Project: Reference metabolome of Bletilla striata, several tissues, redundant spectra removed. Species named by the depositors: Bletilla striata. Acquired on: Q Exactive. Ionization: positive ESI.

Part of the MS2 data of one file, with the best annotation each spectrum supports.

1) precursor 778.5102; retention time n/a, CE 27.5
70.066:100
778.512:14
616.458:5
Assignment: Unassigned.

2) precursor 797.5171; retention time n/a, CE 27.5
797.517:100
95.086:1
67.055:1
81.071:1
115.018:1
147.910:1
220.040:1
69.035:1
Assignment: Unknown.

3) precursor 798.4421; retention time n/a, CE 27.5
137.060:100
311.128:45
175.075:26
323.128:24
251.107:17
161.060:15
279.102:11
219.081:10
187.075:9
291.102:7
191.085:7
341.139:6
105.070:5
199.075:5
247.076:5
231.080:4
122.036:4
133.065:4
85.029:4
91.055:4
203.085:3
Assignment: No confident match or formula.

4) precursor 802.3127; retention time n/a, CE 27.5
107.050:100 "C7H7O+"
215.107:18 "C14H15O2+"
233.117:17 "C14H17O3+"
145.101:15 "C11H13+"
205.122:14 "C13H17O2+"
173.096:9 "C12H13O+"
105.070:9 "C8H9+"
337.128:6 "C17H21O7+"
159.117:6 "C12H15+"
187.112:6 "C13H15O+"
355.139:5 "C17H23O8+"
Assignment: Likely formula C36H48O19 ([M+NH4]+, ion C36H52NO19+).

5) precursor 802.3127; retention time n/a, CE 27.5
107.050:100 "C7H7O+"
233.117:8 "C14H17O3+"
173.096:7 "C12H13O+"
215.107:6 "C14H15O2+"
337.128:6
145.101:5 "C11H13+"
105.070:4
187.112:4
355.138:3
Assignment: Likely formula C36H48O19 ([M+NH4]+, ion C36H52NO19+).

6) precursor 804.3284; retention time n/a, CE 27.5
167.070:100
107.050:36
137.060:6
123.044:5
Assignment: No annotation.

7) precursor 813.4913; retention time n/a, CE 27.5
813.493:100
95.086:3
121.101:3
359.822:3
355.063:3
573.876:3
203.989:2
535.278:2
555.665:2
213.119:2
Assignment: Unassigned.

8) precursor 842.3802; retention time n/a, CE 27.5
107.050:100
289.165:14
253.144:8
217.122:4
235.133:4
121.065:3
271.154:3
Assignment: Unassigned.
